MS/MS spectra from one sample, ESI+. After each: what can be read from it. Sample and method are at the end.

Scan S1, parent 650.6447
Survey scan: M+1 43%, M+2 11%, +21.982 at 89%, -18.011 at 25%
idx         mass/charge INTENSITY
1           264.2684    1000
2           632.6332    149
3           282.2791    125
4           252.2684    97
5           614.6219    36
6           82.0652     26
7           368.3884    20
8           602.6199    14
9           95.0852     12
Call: ceramide; Cer 18:1;O2/24:0; C42H83NO3; [M+H]+. Eluted at 8.2 min. Collision energy 30.

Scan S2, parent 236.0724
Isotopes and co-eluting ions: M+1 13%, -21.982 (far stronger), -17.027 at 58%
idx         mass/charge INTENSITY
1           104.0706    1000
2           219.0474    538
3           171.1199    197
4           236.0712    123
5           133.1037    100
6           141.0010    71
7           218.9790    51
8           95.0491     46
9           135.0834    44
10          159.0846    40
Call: Not annotated. Eluted at 8.2 min. Collision energy 30.

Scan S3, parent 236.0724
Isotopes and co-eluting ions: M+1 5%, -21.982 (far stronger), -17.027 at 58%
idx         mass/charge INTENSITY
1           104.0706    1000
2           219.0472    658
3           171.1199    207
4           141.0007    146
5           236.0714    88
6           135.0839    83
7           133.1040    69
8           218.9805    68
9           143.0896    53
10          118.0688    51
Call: Unassigned. Eluted at 8.3 min. Collision energy 30.

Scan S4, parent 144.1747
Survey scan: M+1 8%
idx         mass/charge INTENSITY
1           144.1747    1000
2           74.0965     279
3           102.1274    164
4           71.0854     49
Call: C9H22N+; most likely C9H21N as [M+H]+. No structure assigned. Class: Organonitrogen compounds. Confidence 0.98. Eluted at 8.4 min. Collision energy 30.

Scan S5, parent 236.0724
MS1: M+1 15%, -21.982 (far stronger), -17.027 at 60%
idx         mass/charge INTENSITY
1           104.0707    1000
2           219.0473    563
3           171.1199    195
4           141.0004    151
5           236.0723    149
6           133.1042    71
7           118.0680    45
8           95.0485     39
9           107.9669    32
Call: Unknown. Eluted at 8.4 min. Collision energy 30.

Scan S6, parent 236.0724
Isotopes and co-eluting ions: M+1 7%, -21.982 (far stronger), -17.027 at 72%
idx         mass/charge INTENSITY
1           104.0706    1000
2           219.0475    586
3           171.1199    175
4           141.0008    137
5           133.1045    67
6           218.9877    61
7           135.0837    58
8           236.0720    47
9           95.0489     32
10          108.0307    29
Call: Not annotated. Eluted at 8.6 min. Collision energy 30.

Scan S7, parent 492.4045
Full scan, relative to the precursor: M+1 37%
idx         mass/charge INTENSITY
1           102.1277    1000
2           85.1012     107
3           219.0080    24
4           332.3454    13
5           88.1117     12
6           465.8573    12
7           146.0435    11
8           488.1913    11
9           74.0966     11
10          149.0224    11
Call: Best ion formula, uncertain: C30H54NO4+. Confidence 0.81. Eluted at 9.0 min. Collision energy 30.

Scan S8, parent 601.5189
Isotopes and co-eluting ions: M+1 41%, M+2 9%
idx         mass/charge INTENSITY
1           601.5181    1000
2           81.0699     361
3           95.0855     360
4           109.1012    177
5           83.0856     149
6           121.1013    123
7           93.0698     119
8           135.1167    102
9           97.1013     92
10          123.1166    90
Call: Composition C39H69O4+; not identified further. Confidence 1.00. Eluted at 9.2 min. Collision energy 30.

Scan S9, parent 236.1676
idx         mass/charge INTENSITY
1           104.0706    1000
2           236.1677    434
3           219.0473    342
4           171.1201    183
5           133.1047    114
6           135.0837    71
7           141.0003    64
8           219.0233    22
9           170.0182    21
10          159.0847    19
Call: No confident match or formula. Eluted at 9.2 min. Collision energy 30.

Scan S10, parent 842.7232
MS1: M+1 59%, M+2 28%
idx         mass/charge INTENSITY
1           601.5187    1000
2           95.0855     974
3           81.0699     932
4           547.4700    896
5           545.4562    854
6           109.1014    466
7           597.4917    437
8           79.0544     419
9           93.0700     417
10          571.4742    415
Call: triacylglycerol; TG 50:5; C53H92O6; [M+NH4]+. Eluted at 9.2 min. Collision energy 30.

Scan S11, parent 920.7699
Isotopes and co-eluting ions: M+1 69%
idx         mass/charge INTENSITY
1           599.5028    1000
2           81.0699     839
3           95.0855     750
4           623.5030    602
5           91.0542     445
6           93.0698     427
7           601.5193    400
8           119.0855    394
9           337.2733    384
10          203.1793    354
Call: triacylglycerol; TG 56:8; C59H98O6; [M+NH4]+. Eluted at 9.5 min. Collision energy 30.

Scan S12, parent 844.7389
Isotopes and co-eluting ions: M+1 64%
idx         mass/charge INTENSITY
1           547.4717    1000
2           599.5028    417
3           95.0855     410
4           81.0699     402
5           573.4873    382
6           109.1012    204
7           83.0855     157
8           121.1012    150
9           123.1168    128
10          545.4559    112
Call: Level 3: TG 50:4 | C53H94O6 | [M+NH4]+. Eluted at 9.5 min. Collision energy 30.

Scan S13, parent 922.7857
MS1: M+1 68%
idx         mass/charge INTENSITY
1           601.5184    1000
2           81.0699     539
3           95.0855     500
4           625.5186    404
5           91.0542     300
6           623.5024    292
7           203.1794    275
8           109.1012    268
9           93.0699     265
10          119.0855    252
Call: Level 3: TG 56:7 | C59H100O6 | [M+NH4]+. Eluted at 9.9 min. Collision energy 30.

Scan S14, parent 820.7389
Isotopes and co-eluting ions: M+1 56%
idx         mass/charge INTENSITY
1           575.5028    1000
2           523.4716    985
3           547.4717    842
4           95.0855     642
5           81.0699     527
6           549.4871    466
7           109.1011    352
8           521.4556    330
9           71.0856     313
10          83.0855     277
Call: [M+NH4]+ of TG 48:2, C51H94O6 (rule-based lipid annotation). Eluted at 9.9 min. Collision energy 30.

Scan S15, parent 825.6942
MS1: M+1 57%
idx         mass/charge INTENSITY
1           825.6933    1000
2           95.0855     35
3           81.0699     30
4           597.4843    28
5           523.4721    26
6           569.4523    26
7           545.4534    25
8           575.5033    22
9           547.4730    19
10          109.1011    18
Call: C51H94NaO6+; most likely C51H94O6 as [M+Na]+. No structure assigned. Class: Glycerolipids. Confidence 0.95. Eluted at 9.9 min. Collision energy 30.

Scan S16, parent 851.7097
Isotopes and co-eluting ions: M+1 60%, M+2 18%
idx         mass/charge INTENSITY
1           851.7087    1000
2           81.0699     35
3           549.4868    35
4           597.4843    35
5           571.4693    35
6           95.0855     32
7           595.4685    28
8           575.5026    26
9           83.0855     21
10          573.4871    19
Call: C53H96NaO6+; most likely C53H96O6 as [M+Na]+. No structure assigned. Class: Glycerolipids. Confidence 0.90. Eluted at 10.0 min. Collision energy 30.

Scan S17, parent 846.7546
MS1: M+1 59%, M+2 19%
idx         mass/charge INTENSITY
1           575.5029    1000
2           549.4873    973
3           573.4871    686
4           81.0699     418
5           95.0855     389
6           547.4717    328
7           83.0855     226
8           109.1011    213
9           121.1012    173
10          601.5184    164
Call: Level 3: TG 50:3 | C53H96O6 | [M+NH4]+. Only the total of carbons and double bonds is known. Eluted at 10.0 min. Collision energy 30.

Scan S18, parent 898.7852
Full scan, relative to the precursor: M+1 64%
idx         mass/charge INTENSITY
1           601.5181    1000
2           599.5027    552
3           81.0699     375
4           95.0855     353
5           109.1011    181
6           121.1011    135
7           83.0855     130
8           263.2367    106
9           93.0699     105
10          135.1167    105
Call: Lipid: TG 54:5 (C57H100O6, [M+NH4]+). Eluted at 10.0 min. Collision energy 30.

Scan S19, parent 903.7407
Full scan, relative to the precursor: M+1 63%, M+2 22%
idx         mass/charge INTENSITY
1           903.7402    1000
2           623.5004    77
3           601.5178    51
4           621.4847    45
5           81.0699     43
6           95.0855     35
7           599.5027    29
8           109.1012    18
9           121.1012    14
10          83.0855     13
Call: C57H100NaO6+; most likely C57H100O6 as [M+Na]+. No structure assigned. Class: Glycerolipids. Confidence 0.98. Eluted at 10.0 min. Collision energy 30.

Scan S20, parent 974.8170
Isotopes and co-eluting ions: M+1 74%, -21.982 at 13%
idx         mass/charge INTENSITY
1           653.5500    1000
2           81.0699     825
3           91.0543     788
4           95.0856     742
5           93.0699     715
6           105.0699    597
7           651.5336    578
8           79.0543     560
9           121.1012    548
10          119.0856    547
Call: [M+NH4]+ of TG 60:9, C63H104O6 (rule-based lipid annotation). Eluted at 10.1 min. Collision energy 30.

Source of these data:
Source: Homo sapiens
Acquired on: Thermo Q Exactive HF hybrid Orbitrap
Mass range: lowmz
Material: iPSC-derived cardiomyocytes
Genotype: HADHA knockout
Treatment: fatty acid supplementation
Method: reversed phase C18, positive mode
Time: 6 days
Study: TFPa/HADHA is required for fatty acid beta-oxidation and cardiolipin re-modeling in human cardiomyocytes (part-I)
